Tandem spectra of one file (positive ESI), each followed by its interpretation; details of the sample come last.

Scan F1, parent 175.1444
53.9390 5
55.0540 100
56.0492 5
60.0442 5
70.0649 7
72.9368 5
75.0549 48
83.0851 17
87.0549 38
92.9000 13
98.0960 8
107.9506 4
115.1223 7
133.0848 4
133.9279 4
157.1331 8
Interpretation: Ion C8H19N2O2+, likely [M+H]+ of C8H18N2O2; structure open. Elutes at 2.5 min.
Peak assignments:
- 55.0540 C4H7+
- 56.0492 C3H6N+
- 60.0442 C2H6NO+
- 70.0649 C4H8N+
- 75.0549 C2H7N2O+
- 83.0851 C6H11+ loss of C2H8N2O2
- 87.0549 C3H7N2O+ loss of C5H12O
- 98.0960 C6H12N+ loss of C2H7NO2
- 115.1223 C6H15N2+ loss of C2H4O2
- 157.1331 C8H17N2O+ loss of H2O

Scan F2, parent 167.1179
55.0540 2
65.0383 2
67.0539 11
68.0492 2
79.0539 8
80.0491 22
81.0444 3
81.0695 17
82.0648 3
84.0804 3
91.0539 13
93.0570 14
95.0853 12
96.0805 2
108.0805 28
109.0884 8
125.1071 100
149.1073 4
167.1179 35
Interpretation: Ion formula C9H15N2O+; adduct and structure open. Elutes at 2.4 min.
Peak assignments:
- 67.0539 C5H7+
- 79.0539 C6H7+ loss of C3H8N2O
- 80.0491 C5H6N+ loss of C4H9NO
- 81.0695 C6H9+ loss of C3H6N2O
- 91.0539 C7H7+ loss of C2H8N2O
- 93.0570 C6H7N+•
- 95.0853 C7H11+ loss of C2H4N2O
- 108.0805 C7H10N+ loss of C2H5NO
- 125.1071 C7H13N2+ loss of C2H2O
- 167.1179 C9H15N2O+ (precursor)

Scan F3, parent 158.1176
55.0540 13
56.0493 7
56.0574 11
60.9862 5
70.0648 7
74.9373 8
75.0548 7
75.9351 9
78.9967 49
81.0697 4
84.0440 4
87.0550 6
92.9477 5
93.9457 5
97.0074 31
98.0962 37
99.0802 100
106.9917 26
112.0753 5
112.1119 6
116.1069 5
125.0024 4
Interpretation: Ion formula C8H16NO2+; adduct and structure open. Elutes at 2.5 min.
Peak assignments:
- 55.0540 C4H7+
- 56.0493 C3H6N+
- 70.0648 C4H8N+ loss of C4H8O2
- 81.0697 C6H9+ loss of C2H7NO2
- 84.0440 C4H6NO+ loss of C4H10O
- 98.0962 C6H12N+ loss of C2H4O2
- 99.0802 C6H11O+ loss of C2H5NO
- 112.0753 C6H10NO+ loss of C2H6O
- 112.1119 C7H14N+ loss of CH2O2
- 116.1069 C6H14NO+ loss of C2H2O

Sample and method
Organism or sample type: Amycolatopsis japonicum
MS platform: Orbitrap ID-X
Preparation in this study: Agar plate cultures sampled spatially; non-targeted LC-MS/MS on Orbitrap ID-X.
Setting: agar plate
Genotype: EDDS gene deletion mutant
Project: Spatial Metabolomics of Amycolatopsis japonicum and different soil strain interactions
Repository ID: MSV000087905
